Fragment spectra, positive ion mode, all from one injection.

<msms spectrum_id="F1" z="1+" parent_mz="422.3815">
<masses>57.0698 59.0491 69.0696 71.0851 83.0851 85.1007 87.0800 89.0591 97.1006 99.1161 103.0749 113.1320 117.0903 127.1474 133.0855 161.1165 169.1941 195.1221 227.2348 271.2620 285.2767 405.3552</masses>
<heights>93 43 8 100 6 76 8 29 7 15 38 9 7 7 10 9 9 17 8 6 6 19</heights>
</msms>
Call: C23H52NO5+; most likely C23H48O5 as [M+NH4]+. No structure assigned. Likely class: Organooxygen compounds. (p = 0.93). Elutes at 11.4 min.
Peak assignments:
- 57.0698 C4H9+
- 59.0491 C3H7O+
- 69.0696 C5H9+
- 71.0851 C5H11+
- 83.0851 C6H11+
- 85.1007 C6H13+
- 87.0800 C5H11O+
- 97.1006 C7H13+
- 99.1161 C7H15+
- 103.0749 C5H11O2+
- 113.1320 C8H17+
- 117.0903 C6H13O2+
- 127.1474 C9H19+
- 161.1165 C8H17O3+
- 169.1941 C12H25+
- 195.1221 C8H19O5+
- 227.2348 C15H31O+ loss of C8H21NO4
- 405.3552 C23H49O5+ loss of NH3

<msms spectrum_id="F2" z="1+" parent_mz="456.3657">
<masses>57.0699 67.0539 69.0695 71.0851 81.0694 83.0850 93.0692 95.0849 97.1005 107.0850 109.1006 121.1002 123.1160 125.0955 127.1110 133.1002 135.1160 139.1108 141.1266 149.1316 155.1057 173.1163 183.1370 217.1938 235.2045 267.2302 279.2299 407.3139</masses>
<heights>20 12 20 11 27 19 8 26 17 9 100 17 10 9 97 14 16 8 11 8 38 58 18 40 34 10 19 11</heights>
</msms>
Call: Ion formula C26H50NO5+; adduct and structure open. Likely class: Fatty Acyls. (p = 0.99). Elutes at 11.4 min.
Peak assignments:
- 57.0699 C4H9+
- 67.0539 C5H7+
- 69.0695 C5H9+
- 71.0851 C5H11+
- 81.0694 C6H9+
- 83.0850 C6H11+
- 93.0692 C7H9+
- 95.0849 C7H11+
- 97.1005 C7H13+
- 107.0850 C8H11+
- 109.1006 C8H13+
- 121.1002 C9H13+
- 123.1160 C9H15+
- 125.0955 C8H13O+
- 127.1110 C8H15O+
- 133.1002 C10H13+
- 135.1160 C10H15+
- 139.1108 C9H15O+
- 141.1266 C9H17O+
- 149.1316 C11H17+
- 155.1057 C9H15O2+
- 173.1163 C9H17O3+
- 183.1370 C11H19O2+
- 217.1938 C16H25+
- 235.2045 C16H27O+
- 267.2302 C17H31O2+ loss of C9H19NO3
- 279.2299 C18H31O2+ loss of C8H19NO3
- 407.3139 C25H43O4+ loss of CH7NO

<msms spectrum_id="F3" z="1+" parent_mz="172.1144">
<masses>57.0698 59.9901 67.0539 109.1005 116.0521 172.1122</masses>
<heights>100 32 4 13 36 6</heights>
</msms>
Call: C9H18NS+; most likely C9H17NS as [M+H]+. No structure assigned. (p = 0.97). Elutes at 11.3 min.
Peak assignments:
- 57.0698 C4H9+ loss of C5H9NS
- 59.9901 CH2NS+ loss of C8H16
- 67.0539 C5H7+ loss of C4H11NS
- 109.1005 C8H13+ loss of CH5NS
- 116.0521 C5H10NS+ loss of C4H8
Ranked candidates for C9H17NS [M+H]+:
- 1-isothiocyanato-2,4,4-trimethylpentane, CC(CN=C=S)CC(C)(C)C, p=12%
- 1-isothiocyanatooctane, CCCCCCCCN=C=S, p=11%
- CC(C)CCCCCN=C=S (in silico), p=9%
- 1-isothiocyanato-2-methylheptane, CCCCCC(C)CN=C=S, p=3%
- something else, p=65%

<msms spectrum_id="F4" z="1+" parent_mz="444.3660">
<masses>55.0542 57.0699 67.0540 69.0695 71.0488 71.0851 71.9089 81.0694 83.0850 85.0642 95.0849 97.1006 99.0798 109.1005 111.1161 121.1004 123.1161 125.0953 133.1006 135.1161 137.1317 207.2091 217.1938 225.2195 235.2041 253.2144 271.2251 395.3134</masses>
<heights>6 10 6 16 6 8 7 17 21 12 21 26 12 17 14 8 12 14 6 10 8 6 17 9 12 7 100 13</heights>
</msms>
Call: C25H50NO5+; most likely C25H46O5 as [M+NH4]+. No structure assigned. (p = 0.96). Elutes at 11.3 min.
Peak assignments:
- 55.0542 C4H7+
- 57.0699 C4H9+
- 67.0540 C5H7+
- 69.0695 C5H9+
- 71.0488 C4H7O+
- 71.0851 C5H11+
- 81.0694 C6H9+
- 83.0850 C6H11+
- 85.0642 C5H9O+
- 95.0849 C7H11+
- 97.1006 C7H13+
- 99.0798 C6H11O+
- 109.1005 C8H13+
- 111.1161 C8H15+
- 121.1004 C9H13+
- 123.1161 C9H15+
- 125.0953 C8H13O+
- 133.1006 C10H13+
- 135.1161 C10H15+
- 137.1317 C10H17+
- 207.2091 C15H27+
- 217.1938 C16H25+
- 225.2195 C15H29O+
- 235.2041 C16H27O+
- 253.2144 C16H29O2+ loss of C9H21NO3
- 271.2251 C16H31O3+ loss of C9H19NO2
- 395.3134 C24H43O4+ loss of CH7NO

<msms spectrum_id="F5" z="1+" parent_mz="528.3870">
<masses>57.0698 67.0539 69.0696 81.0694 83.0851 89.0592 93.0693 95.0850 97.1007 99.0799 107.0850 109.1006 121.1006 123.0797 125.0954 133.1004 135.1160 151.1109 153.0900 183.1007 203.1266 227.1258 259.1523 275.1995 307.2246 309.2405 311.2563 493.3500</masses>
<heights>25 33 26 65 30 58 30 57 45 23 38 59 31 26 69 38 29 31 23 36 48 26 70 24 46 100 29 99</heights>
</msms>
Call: C29H54NO7+; most likely C29H50O7 as [M+NH4]+. No structure assigned. (p = 0.98). Elutes at 11.3 min.
Peak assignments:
- 57.0698 C4H9+
- 67.0539 C5H7+
- 69.0696 C5H9+
- 81.0694 C6H9+
- 83.0851 C6H11+
- 93.0693 C7H9+
- 95.0850 C7H11+
- 97.1007 C7H13+
- 99.0799 C6H11O+
- 107.0850 C8H11+
- 109.1006 C8H13+
- 121.1006 C9H13+
- 123.0797 C8H11O+
- 125.0954 C8H13O+
- 133.1004 C10H13+
- 135.1160 C10H15+
- 151.1109 C10H15O+
- 153.0900 C9H13O2+
- 183.1007 C10H15O3+
- 203.1266 C10H19O4+
- 227.1258 C12H19O4+
- 259.1523 C13H23O5+
- 275.1995 C18H27O2+
- 307.2246 C19H31O3+
- 309.2405 C19H33O3+
- 311.2563 C19H35O3+
- 493.3500 C29H49O6+ loss of H2O + NH3
Ranked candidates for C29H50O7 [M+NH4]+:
- CCCC=CCC=CCCCCCCCC(=O)OC(CO)COC(=O)CCCCCCCC(=O)OC (in silico), p=10%
- CCCC=CCC=CCCCCCCCC(=O)OCC(CO)OC(=O)CCCCCCCC(=O)OC (in silico), p=3%
- something else, p=87%

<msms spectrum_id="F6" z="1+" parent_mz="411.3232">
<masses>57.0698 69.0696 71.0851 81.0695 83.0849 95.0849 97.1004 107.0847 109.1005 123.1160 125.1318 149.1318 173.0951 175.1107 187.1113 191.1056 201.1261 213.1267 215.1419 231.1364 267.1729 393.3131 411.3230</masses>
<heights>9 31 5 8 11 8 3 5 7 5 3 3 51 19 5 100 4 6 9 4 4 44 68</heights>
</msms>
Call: Ion formula C28H43O2+; adduct and structure open. Likely class: Steroids and steroid derivatives. (p = 1.00). Elutes at 11.6 min.
Peak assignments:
- 57.0698 C4H9+
- 69.0696 C5H9+
- 71.0851 C5H11+
- 81.0695 C6H9+
- 83.0849 C6H11+
- 95.0849 C7H11+
- 107.0847 C8H11+
- 109.1005 C8H13+
- 123.1160 C9H15+
- 173.0951 C12H13O+
- 175.1107 C12H15O+
- 187.1113 C13H15O+
- 191.1056 C12H15O2+
- 201.1261 C14H17O+
- 213.1267 C15H17O+ loss of C13H26O
- 215.1419 C15H19O+ loss of C13H24O
- 231.1364 C15H19O2+ loss of C13H24
- 393.3131 C28H41O+ loss of H2O
- 411.3230 precursor

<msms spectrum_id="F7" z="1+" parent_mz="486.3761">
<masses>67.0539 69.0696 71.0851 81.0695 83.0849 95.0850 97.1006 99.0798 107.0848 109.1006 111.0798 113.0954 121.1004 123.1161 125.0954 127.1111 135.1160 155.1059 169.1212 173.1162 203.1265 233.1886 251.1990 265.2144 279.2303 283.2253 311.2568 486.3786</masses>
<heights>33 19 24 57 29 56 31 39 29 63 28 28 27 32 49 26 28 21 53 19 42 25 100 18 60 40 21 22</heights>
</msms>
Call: Ion formula C27H52NO6+; adduct and structure open. (p = 0.97). Elutes at 11.6 min.
Peak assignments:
- 67.0539 C5H7+
- 69.0696 C5H9+
- 71.0851 C5H11+
- 81.0695 C6H9+
- 83.0849 C6H11+
- 95.0850 C7H11+
- 97.1006 C7H13+
- 99.0798 C6H11O+
- 107.0848 C8H11+
- 109.1006 C8H13+
- 111.0798 C7H11O+
- 113.0954 C7H13O+
- 121.1004 C9H13+
- 123.1161 C9H15+
- 125.0954 C8H13O+
- 127.1111 C8H15O+
- 135.1160 C10H15+
- 155.1059 C9H15O2+
- 169.1212 C10H17O2+
- 173.1162 C9H17O3+
- 203.1265 C10H19O4+
- 233.1886 C16H25O+
- 251.1990 C16H27O2+
- 265.2144 C17H29O2+
- 279.2303 C18H31O2+
- 283.2253 C17H31O3+
- 311.2568 C19H35O3+ loss of C8H17NO3
- 486.3786 precursor

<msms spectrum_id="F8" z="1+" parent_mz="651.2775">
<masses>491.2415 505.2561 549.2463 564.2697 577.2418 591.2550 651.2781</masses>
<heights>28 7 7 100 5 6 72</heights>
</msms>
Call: No annotation. Elutes at 11.5 min.

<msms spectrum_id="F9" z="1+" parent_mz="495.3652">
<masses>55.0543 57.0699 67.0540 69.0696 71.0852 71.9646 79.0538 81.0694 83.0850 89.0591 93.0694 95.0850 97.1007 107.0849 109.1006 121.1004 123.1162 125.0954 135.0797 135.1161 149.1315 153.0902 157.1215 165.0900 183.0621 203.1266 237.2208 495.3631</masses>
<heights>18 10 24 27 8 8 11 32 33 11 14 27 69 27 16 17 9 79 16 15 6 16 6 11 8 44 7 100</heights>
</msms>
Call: Tentative composition C29H51O6+. (p = 0.62). Elutes at 11.6 min.
Peak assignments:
- 55.0543 C4H7+
- 57.0699 C4H9+
- 67.0540 C5H7+
- 69.0696 C5H9+
- 71.0852 C5H11+
- 79.0538 C6H7+
- 81.0694 C6H9+
- 83.0850 C6H11+
- 93.0694 C7H9+
- 95.0850 C7H11+
- 97.1007 C7H13+
- 107.0849 C8H11+
- 109.1006 C8H13+
- 121.1004 C9H13+
- 123.1162 C9H15+
- 125.0954 C8H13O+
- 135.0797 C9H11O+
- 135.1161 C10H15+
- 149.1315 C11H17+
- 153.0902 C9H13O2+
- 157.1215 C9H17O2+
- 165.0900 C10H13O2+
- 203.1266 C10H19O4+
- 237.2208 C16H29O+
- 495.3631 precursor

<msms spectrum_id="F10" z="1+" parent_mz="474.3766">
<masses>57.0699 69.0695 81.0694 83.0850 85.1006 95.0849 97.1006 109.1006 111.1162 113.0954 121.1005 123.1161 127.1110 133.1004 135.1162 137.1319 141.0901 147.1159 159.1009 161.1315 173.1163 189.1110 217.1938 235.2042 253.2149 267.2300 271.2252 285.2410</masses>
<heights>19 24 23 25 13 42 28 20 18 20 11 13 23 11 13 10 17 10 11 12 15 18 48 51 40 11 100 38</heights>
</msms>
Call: C26H52NO6+; most likely C26H48O6 as [M+NH4]+. No structure assigned. (p = 0.97). Elutes at 11.6 min.
Peak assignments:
- 57.0699 C4H9+
- 69.0695 C5H9+
- 81.0694 C6H9+
- 83.0850 C6H11+
- 85.1006 C6H13+
- 95.0849 C7H11+
- 97.1006 C7H13+
- 109.1006 C8H13+
- 111.1162 C8H15+
- 113.0954 C7H13O+
- 121.1005 C9H13+
- 123.1161 C9H15+
- 127.1110 C8H15O+
- 133.1004 C10H13+
- 135.1162 C10H15+
- 137.1319 C10H17+
- 141.0901 C8H13O2+
- 147.1159 C11H15+
- 159.1009 C8H15O3+
- 161.1315 C12H17+
- 173.1163 C9H17O3+
- 189.1110 C9H17O4+
- 217.1938 C16H25+
- 235.2042 C16H27O+
- 253.2149 C16H29O2+
- 267.2300 C17H31O2+
- 271.2252 C16H31O3+
- 285.2410 C17H33O3+ loss of C9H19NO3

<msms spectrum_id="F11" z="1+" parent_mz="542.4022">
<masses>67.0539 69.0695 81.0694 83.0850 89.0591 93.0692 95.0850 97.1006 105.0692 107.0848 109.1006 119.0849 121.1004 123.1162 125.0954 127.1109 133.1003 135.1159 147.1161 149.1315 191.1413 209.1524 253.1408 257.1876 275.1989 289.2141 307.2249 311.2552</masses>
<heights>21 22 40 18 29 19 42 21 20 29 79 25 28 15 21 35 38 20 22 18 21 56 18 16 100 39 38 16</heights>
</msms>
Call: C30H56NO7+; most likely C30H52O7 as [M+NH4]+. No structure assigned. (p = 0.95). Elutes at 11.3 min.
Peak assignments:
- 67.0539 C5H7+
- 69.0695 C5H9+
- 81.0694 C6H9+
- 83.0850 C6H11+
- 93.0692 C7H9+
- 95.0850 C7H11+
- 97.1006 C7H13+
- 105.0692 C8H9+
- 107.0848 C8H11+
- 109.1006 C8H13+
- 119.0849 C9H11+
- 121.1004 C9H13+
- 123.1162 C9H15+
- 125.0954 C8H13O+
- 127.1109 C8H15O+
- 133.1003 C10H13+
- 135.1159 C10H15+
- 147.1161 C11H15+
- 149.1315 C11H17+
- 191.1413 C13H19O+
- 209.1524 C13H21O2+
- 257.1876 C18H25O+
- 275.1989 C18H27O2+
- 289.2141 C19H29O2+
- 307.2249 C19H31O3+

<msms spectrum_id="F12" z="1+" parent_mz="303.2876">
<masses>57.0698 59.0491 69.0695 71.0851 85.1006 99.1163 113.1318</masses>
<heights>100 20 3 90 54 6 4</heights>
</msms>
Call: C18H39O3+; most likely C18H38O3 as [M+H]+. No structure assigned. Likely class: Organooxygen compounds. (p = 0.93). Elutes at 11.3 min.
Peak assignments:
- 57.0698 C4H9+
- 59.0491 C3H7O+
- 71.0851 C5H11+
- 85.1006 C6H13+
- 99.1163 C7H15+
Ranked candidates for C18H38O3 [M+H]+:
- 1-(1-dodecoxypropan-2-yloxy)propan-2-ol, CCCCCCCCCCCCOCC(C)OCC(C)O, p=32%
- 2-(2-dodecoxypropoxy)propan-1-ol, CCCCCCCCCCCCOC(C)COC(C)CO, p=8%
- 2-(2-tetradecoxyethoxy)ethanol, CCCCCCCCCCCCCCOCCOCCO, p=3%
- something else, p=57%

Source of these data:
Source given for the study: environmental samples
Extract: PPL solid-phase extraction
Method: laboratory 30
Material: algae extract
Project: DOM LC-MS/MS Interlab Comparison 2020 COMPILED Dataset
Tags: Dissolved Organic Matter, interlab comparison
